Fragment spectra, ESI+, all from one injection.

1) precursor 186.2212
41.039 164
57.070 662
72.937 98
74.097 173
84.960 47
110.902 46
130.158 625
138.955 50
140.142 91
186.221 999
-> Composition C12H28N+; not identified further.
Peak assignments: 41.039 C3H5+ | 57.070 C4H9+ | 74.097 C4H12N+ | 130.158 C8H20N+ | 186.221 C12H28N+ (precursor)

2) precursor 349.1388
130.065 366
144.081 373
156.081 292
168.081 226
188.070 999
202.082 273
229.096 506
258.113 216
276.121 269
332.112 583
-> Composition C17H21N2O6+; not identified further.
Peak assignments: 130.065 C9H8N+ | 144.081 C10H10N+ | 156.081 C11H10N+ | 168.081 C12H10N+ | 188.070 C11H10NO2+ | 229.096 C13H13N2O2+ | 258.113 C15H16NO3+ | 276.121 C15H18NO4+ | 332.112 C17H18NO6+

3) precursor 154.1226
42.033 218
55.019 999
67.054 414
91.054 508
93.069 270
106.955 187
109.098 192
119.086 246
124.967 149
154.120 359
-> Composition C9H16NO+; not identified further.
Chance of each structure: 30% gabapentin, NCC1(CC(=O)O)CCCCC1 as [M+H-H2O]+ | 3% 7,7-dimethyl-2-azabicyclo[4.1.1]octan-3-one, CC1(C)C2CCC(=O)NC1C2 as [M+H]+ | 67% not listed
Peak assignments: 42.033 C2H4N+ | 55.019 C3H3O+ | 67.054 C5H7+ | 91.054 C7H7+ | 93.069 C7H9+ | 119.086 C9H11+

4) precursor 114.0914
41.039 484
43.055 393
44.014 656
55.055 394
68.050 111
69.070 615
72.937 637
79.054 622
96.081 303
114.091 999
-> Putatively Caprolactam (C6H11NO, [M+H]+): O=C1CCCCCN1 The isomer Cyclohexanone oxime (ON=C1CCCCC1) fits about as well.
Peak assignments: 41.039 C3H5+ | 43.055 C3H7+ | 44.014 CH2NO+ | 55.055 C4H7+ | 68.050 C4H6N+ | 69.070 C5H9+ | 79.054 C6H7+ | 96.081 C6H10N+ | 114.091 C6H12NO+ (precursor)

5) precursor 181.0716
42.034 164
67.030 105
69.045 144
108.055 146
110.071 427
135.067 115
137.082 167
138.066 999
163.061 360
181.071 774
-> Putatively Theobromine (C7H8N4O2, [M+H]+): Cn1cnc2c1c(=O)[nH]c(=O)n2C.
Peak assignments: 67.030 C3H3N2+ | 69.045 C3H5N2+ | 108.055 C5H6N3+ | 110.071 C5H8N3+ | 135.067 C6H7N4+ | 137.082 C6H9N4+ | 138.066 C6H8N3O+ | 163.061 C7H7N4O+ | 181.071 C7H9N4O2+ (precursor)

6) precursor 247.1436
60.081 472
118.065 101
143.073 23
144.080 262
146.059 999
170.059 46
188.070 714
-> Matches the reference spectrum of Hypaphorine. Formula C14H18N2O2, ion [M+H]+, structure C[N+](C)(C)C(Cc1c[nH]c2ccccc12)C(=O)[O-]. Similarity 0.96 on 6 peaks.
Peak assignments: 60.081 C3H10N+ protonated trimethylamine | 118.065 C8H8N+ (*c1c[nH]c2ccccc12) | 144.080 C10H10N+ | 146.059 C9H8NO+ | 170.059 C11H8NO+ | 188.070 C11H10NO2+

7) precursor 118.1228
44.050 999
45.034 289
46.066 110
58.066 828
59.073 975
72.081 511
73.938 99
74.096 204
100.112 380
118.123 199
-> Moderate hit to N,N-Diethylethanolamine, CCN(CC)CCO; C6H15NO as [M+H]+. The formula is firmer than the structure. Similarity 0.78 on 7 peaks.
Peak assignments: 44.050 C2H6N+ | 45.034 C2H5O+ | 46.066 C2H8N+ | 58.066 C3H8N+ | 72.081 C4H10N+ | 74.096 C4H12N+ | 100.112 C6H14N+ | 118.123 C6H16NO+ (precursor)

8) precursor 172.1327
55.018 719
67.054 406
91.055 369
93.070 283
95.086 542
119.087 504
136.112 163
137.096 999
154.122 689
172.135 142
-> [M+H]+ of gabapentin (C9H17NO2); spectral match. NCC1(CC(=O)O)CCCCC1.
Peak assignments: 55.018 C3H3O+ | 67.054 C5H7+ | 91.055 C7H7+ | 93.070 C7H9+ | 95.086 C7H11+ | 136.112 C9H14N+ | 137.096 C9H13O+ | 154.122 C9H16NO+ | 172.135 C9H18NO2+ (precursor)

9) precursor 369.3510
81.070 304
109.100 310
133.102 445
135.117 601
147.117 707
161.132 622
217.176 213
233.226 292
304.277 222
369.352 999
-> Composition C27H45+; not identified further.
Peak assignments: 81.070 C6H9+ | 109.100 C8H13+ | 133.102 C10H13+ | 135.117 C10H15+ | 147.117 C11H15+ | 161.132 C12H17+ | 233.226 C17H29+ | 369.352 C27H45+ (precursor)

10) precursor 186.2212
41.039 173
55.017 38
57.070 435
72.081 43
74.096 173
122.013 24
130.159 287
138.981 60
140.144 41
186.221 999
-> Composition C12H28N+; not identified further. Class: Organonitrogen compounds.
Peak assignments: 41.039 C3H5+ | 57.070 C4H9+ | 72.081 C4H10N+ | 74.096 C4H12N+ | 130.159 C8H20N+ | 186.221 C12H28N+ (precursor)

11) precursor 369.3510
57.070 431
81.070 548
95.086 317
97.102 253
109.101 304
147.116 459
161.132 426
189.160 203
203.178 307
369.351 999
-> Composition C27H45+; not identified further.
Peak assignments: 57.070 C4H9+ | 81.070 C6H9+ | 95.086 C7H11+ | 97.102 C7H13+ | 109.101 C8H13+ | 147.116 C11H15+ | 161.132 C12H17+ | 203.178 C15H23+ | 369.351 C27H45+ (precursor)

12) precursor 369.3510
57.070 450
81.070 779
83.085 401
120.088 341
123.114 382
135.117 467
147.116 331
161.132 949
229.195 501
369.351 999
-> Composition C27H45+; not identified further.
Peak assignments: 57.070 C4H9+ | 81.070 C6H9+ | 83.085 C6H11+ | 135.117 C10H15+ | 147.116 C11H15+ | 161.132 C12H17+ | 229.195 C17H25+ | 369.351 C27H45+ (precursor)

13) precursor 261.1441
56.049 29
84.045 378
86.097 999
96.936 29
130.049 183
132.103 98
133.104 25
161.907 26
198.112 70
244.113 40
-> Neutral formula C11H20N2O5 ([M+H]+); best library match gamma-Glutamylleucine, SMILES C(N)(CCC(=O)NC(CC(C)C)C(=O)O)C(=O)O. No standard was run, so an isomer is possible. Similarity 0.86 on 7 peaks.
Peak assignments: 84.045 C4H6NO+ | 86.097 C5H12N+ | 130.049 C5H8NO3+ | 198.112 C10H16NO3+

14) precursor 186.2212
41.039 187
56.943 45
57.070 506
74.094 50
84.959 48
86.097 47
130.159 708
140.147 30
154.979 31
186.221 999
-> Composition C12H28N+; not identified further.
Peak assignments: 41.039 C3H5+ | 57.070 C4H9+ | 86.097 C5H12N+ | 130.159 C8H20N+ | 186.221 C12H28N+ (precursor)

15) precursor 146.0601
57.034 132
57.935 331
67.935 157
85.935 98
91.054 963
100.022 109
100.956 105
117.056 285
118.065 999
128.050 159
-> Composition C9H8NO+; not identified further.
Peak assignments: 57.034 C3H5O+ | 91.054 C7H7+ | 117.056 C8H7N+• | 118.065 C8H8N+ | 128.050 C9H6N+

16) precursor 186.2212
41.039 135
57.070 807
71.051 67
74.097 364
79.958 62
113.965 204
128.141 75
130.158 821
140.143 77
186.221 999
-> Composition C12H28N+; not identified further.
Peak assignments: 41.039 C3H5+ | 57.070 C4H9+ | 74.097 C4H12N+ | 130.158 C8H20N+ | 186.221 C12H28N+ (precursor)

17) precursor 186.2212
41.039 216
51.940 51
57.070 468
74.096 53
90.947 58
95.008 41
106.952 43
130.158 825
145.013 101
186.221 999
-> Composition C12H28N+; not identified further.
Peak assignments: 41.039 C3H5+ | 57.070 C4H9+ | 74.096 C4H12N+ | 130.158 C8H20N+ | 186.221 C12H28N+ (precursor)

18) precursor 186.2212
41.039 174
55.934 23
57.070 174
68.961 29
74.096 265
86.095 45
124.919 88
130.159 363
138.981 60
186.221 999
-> Composition C12H28N+; not identified further.
Peak assignments: 41.039 C3H5+ | 57.070 C4H9+ | 74.096 C4H12N+ | 130.159 C8H20N+ | 186.221 C12H28N+ (precursor)

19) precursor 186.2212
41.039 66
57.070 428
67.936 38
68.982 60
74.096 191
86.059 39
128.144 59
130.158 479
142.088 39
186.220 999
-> Composition C12H28N+; not identified further.
Peak assignments: 41.039 C3H5+ | 57.070 C4H9+ | 74.096 C4H12N+ | 128.144 C8H18N+ | 130.158 C8H20N+ | 186.220 C12H28N+ (precursor)

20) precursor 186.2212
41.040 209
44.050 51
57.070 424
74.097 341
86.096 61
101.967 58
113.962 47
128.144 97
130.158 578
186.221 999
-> Composition C12H28N+; not identified further. Class: Organonitrogen compounds.
Peak assignments: 44.050 C2H6N+ | 57.070 C4H9+ | 74.097 C4H12N+ | 86.096 C5H12N+ | 128.144 C8H18N+ | 130.158 C8H20N+ | 186.221 C12H28N+ (precursor)

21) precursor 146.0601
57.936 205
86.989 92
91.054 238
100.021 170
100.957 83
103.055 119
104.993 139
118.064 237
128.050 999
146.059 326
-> Composition C9H8NO+; not identified further.
Peak assignments: 91.054 C7H7+ | 118.064 C8H8N+ | 128.050 C9H6N+ | 146.059 C9H8NO+ (precursor)

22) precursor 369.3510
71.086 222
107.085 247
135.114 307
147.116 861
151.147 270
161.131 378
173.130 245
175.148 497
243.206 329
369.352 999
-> Composition C27H45+; not identified further. Class: Steroids and steroid derivatives.
Peak assignments: 71.086 C5H11+ | 107.085 C8H11+ | 147.116 C11H15+ | 175.148 C13H19+ | 369.352 C27H45+ (precursor)

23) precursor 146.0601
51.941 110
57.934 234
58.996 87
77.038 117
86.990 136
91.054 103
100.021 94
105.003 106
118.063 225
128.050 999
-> Composition C9H8NO+; not identified further.
Peak assignments: 77.038 C6H5+ | 91.054 C7H7+ | 128.050 C9H6N+

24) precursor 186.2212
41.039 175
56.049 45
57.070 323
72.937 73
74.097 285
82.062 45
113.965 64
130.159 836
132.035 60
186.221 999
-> Composition C12H28N+; not identified further.
Peak assignments: 41.039 C3H5+ | 57.070 C4H9+ | 74.097 C4H12N+ | 130.159 C8H20N+ | 186.221 C12H28N+ (precursor)

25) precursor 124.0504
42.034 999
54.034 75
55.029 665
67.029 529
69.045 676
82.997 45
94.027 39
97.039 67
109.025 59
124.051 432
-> Ion C5H6N3O+, likely [M+H]+ of C5H5N3O; structure open.
Peak assignments: 42.034 C2H4N+ | 54.034 C3H4N+ | 55.029 C2H3N2+ | 67.029 C3H3N2+ | 69.045 C3H5N2+ | 97.039 C4H5N2O+ | 124.051 C5H6N3O+ (precursor)

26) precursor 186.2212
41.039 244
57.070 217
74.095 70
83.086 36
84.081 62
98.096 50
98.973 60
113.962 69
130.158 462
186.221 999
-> Composition C12H28N+; not identified further.
Peak assignments: 41.039 C3H5+ | 57.070 C4H9+ | 83.086 C6H11+ | 130.158 C8H20N+ | 186.221 C12H28N+ (precursor)

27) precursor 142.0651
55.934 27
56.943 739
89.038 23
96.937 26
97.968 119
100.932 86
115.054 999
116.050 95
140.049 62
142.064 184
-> Composition C10H8N+; not identified further.
Peak assignments: 115.054 C9H7+ | 116.050 C8H6N+ | 142.064 C10H8N+ (precursor)

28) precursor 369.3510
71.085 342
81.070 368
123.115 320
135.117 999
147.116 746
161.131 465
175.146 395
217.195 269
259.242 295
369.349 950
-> Composition C27H45+; not identified further.
Peak assignments: 71.085 C5H11+ | 81.070 C6H9+ | 135.117 C10H15+ | 147.116 C11H15+ | 217.195 C16H25+ | 259.242 C19H31+ | 369.349 C27H45+ (precursor)

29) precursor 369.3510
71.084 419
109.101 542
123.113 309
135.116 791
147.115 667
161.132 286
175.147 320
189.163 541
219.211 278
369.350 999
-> Composition C27H45+; not identified further.
Chance of each structure: 12% CC(C)CCCC(C)C1CCC2C3=C(CCC21C)C1(C)CCCCC1=CC3 as [M+H]+ | 5% Cholesterol, CC(C)CCCC(C)C1CCC2C3CC=C4CC(O)CCC4(C)C3CCC12C as [M+H-H2O]+ | 83% not listed
Peak assignments: 109.101 C8H13+ | 135.116 C10H15+ | 161.132 C12H17+ | 175.147 C13H19+ | 189.163 C14H21+ | 219.211 C16H27+ | 369.350 C27H45+ (precursor)

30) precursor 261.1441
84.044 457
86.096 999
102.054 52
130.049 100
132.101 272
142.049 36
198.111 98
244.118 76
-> C11H20N2O5, seen as [M+H]+. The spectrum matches gamma-Glutamylleucine, C(=O)(O)C(CC(C)C)NC(=O)CCC(N)C(=O)O (MSI level 2). A positional isomer or stereoisomer could give the same spectrum.
Peak assignments: 84.044 C4H6NO+ | 86.096 C5H12N+ | 102.054 C4H8NO2+ | 130.049 C5H8NO3+ | 132.101 C6H14NO2+ | 142.049 C6H8NO3+ | 198.111 C10H16NO3+ | 244.118 C11H18NO5+

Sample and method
Organism: Homo sapiens
Mass spectrometer: 6545 Q-TOF LC/MS
Data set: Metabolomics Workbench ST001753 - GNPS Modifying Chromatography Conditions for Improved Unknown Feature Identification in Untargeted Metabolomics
